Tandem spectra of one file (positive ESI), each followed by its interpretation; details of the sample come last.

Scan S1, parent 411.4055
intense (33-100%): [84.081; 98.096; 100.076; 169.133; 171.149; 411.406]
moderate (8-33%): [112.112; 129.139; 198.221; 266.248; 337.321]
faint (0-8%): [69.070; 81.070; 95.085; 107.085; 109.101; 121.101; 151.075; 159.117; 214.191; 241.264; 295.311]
Likely formula C24H50N4O ([M+H]+, ion C24H51N4O+). (p = 0.96). Retention time: 6.1 min.
Assigned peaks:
  69.070: C5H9+
  81.070: C6H9+
  84.081: C5H10N+
  95.085: C7H11+
  98.096: C6H12N+
  100.076: C5H10NO+
  107.085: C8H11+
  109.101: C8H13+
  112.112: C7H14N+
  129.139: C7H17N2+
  159.117: C12H15+
  169.133: C9H17N2O+
  171.149: C9H19N2O+
  198.221: C13H28N+
  214.191: C11H24N3O+
  241.264: C15H33N2+
  266.248: C17H32NO+
  295.311: C19H39N2+
  337.321: C21H41N2O+ (C3H10N2 lost)
  411.406: C24H51N4O+ precursor
Ranked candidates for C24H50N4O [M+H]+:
  8-undecyl-1,5,9,13-tetrazacycloheptadecan-6-one, CCCCCCCCCCCC1CC(=O)NCCCNCCCCNCCCN1, p=18%
  something else, p=82%

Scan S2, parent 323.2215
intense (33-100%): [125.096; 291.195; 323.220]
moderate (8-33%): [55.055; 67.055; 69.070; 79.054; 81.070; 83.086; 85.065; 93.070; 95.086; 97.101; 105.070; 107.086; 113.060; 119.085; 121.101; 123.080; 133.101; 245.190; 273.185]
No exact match. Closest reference: FA 18:3;O2 ([M+H-H2O]+ 293.2111), shifted by +30.0106 (+CH2O). That gives C19H31O4+. The formula is firmer than the structure. Retention time: 6.1 min.
Assigned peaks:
  55.055: C4H7+
  67.055: C5H7+
  69.070: C5H9+
  79.054: C6H7+
  81.070: C6H9+
  83.086: C6H11+
  85.065: C5H9O+
  93.070: C7H9+
  95.086: C7H11+
  97.101: C7H13+
  105.070: C8H9+
  107.086: C8H11+
  113.060: C6H9O2+
  119.085: C9H11+
  123.080: C8H11O+
  125.096: C8H13O+
  323.220: C19H31O4+ precursor

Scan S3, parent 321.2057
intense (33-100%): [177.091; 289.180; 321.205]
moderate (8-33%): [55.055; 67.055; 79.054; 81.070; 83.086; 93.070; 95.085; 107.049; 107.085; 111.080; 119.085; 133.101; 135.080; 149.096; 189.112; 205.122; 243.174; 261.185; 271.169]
Likely formula C19H28O4 ([M+H]+, ion C19H29O4+). (p = 0.75). Retention time: 6.2 min.
Assigned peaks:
  55.055: C4H7+
  67.055: C5H7+
  79.054: C6H7+
  81.070: C6H9+
  83.086: C6H11+
  93.070: C7H9+
  95.085: C7H11+
  107.049: C7H7O+
  107.085: C8H11+
  111.080: C7H11O+
  119.085: C9H11+
  135.080: C9H11O+
  149.096: C10H13O+
  177.091: C11H13O2+
  189.112: C9H17O4+
  205.122: C13H17O2+
  243.174: C17H23O+ (C2H6O3 lost)
  261.185: C17H25O2+ (C2H4O2 lost)
  271.169: C18H23O2+ (CH6O2 lost)
  289.180: C18H25O3+ (CH4O lost)
  321.205: C19H29O4+ precursor
Ranked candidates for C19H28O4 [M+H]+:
  CCC1=C(C=CC(=O)CCCCCCCC(=O)OC)CCC1=O, p=11%
  something else, p=89%

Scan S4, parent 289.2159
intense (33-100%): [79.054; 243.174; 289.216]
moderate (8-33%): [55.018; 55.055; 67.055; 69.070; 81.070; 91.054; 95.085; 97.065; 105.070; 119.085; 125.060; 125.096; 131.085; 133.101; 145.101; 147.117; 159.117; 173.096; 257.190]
The ion is C19H29O2+. (p = 1.00). Retention time: 6.3 min.
Assigned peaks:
  55.018: C3H3O+
  55.055: C4H7+
  67.055: C5H7+
  69.070: C5H9+
  79.054: C6H7+
  81.070: C6H9+
  91.054: C7H7+
  95.085: C7H11+
  97.065: C6H9O+
  105.070: C8H9+
  119.085: C9H11+
  125.060: C7H9O2+
  125.096: C8H13O+
  131.085: C10H11+
  145.101: C11H13+
  159.117: C12H15+
  173.096: C12H13O+
  243.174: C17H23O+ (C2H6O lost)
  257.190: C18H25O+ (CH4O lost)
  289.216: C19H29O2+ precursor

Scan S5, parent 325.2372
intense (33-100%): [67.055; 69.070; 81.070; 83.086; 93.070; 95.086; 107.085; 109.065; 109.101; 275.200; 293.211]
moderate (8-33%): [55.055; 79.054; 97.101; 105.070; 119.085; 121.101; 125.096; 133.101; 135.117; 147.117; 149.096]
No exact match. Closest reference: FA 18:2;O3 ([M+H-H2O]+ 311.2217), shifted by +14.0157 (+CH2). That gives C19H33O4+. Suggests one more CH2 (methylated form or homolog). The link is tentative. Retention time: 6.3 min.
Assigned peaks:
  55.055: C4H7+
  67.055: C5H7+
  69.070: C5H9+
  79.054: C6H7+
  81.070: C6H9+
  83.086: C6H11+
  93.070: C7H9+
  95.086: C7H11+
  97.101: C7H13+
  105.070: C8H9+
  107.085: C8H11+
  109.065: C7H9O+
  109.101: C8H13+
  119.085: C9H11+
  125.096: C8H13O+
  149.096: C10H13O+
  275.200: C18H27O2+ (CH6O2 lost)
  293.211: C18H29O3+ (CH4O lost)

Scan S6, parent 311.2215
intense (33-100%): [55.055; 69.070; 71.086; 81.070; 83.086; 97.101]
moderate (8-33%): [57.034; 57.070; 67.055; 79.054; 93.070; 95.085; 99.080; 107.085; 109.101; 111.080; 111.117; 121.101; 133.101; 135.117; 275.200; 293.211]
The ion is C18H31O4+. (p = 1.00). Retention time: 6.2 min.
Assigned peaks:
  55.055: C4H7+
  57.034: C3H5O+
  57.070: C4H9+
  67.055: C5H7+
  69.070: C5H9+
  71.086: C5H11+
  79.054: C6H7+
  81.070: C6H9+
  83.086: C6H11+
  93.070: C7H9+
  95.085: C7H11+
  97.101: C7H13+
  99.080: C6H11O+
  107.085: C8H11+
  109.101: C8H13+
  111.080: C7H11O+
  111.117: C8H15+
  275.200: C18H27O2+ (2 H2O lost)
  293.211: C18H29O3+ (H2O lost)

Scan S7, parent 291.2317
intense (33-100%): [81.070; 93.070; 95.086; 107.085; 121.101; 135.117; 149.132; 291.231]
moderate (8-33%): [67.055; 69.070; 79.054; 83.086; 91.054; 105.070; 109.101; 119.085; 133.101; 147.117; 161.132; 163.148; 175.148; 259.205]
The ion is C19H31O2+. Class: Fatty Acyls. (p = 1.00). Retention time: 6.3 min.
Assigned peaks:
  67.055: C5H7+
  69.070: C5H9+
  79.054: C6H7+
  81.070: C6H9+
  83.086: C6H11+
  91.054: C7H7+
  93.070: C7H9+
  95.086: C7H11+
  105.070: C8H9+
  107.085: C8H11+
  109.101: C8H13+
  119.085: C9H11+
  149.132: C11H17+
  161.132: C12H17+
  163.148: C12H19+
  175.148: C13H19+
  259.205: C18H27O+ (CH4O lost)
  291.231: C19H31O2+ precursor

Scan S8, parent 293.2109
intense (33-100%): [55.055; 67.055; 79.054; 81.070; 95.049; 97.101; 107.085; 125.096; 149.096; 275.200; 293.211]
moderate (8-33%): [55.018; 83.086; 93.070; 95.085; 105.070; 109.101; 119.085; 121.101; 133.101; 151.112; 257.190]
The ion is C18H29O3+. Class: Fatty Acyls. (p = 1.00). Retention time: 6.2 min.
Assigned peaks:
  55.018: C3H3O+
  55.055: C4H7+
  67.055: C5H7+
  79.054: C6H7+
  81.070: C6H9+
  83.086: C6H11+
  93.070: C7H9+
  95.049: C6H7O+
  95.085: C7H11+
  97.101: C7H13+
  105.070: C8H9+
  107.085: C8H11+
  109.101: C8H13+
  119.085: C9H11+
  125.096: C8H13O+
  149.096: C10H13O+
  151.112: C10H15O+
  257.190: C18H25O+ (2 H2O lost)
  275.200: C18H27O2+ (H2O lost)
  293.211: C18H29O3+ precursor

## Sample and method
Source given for the study: environmental samples
Mass spectrometer: Q Exactive
Sample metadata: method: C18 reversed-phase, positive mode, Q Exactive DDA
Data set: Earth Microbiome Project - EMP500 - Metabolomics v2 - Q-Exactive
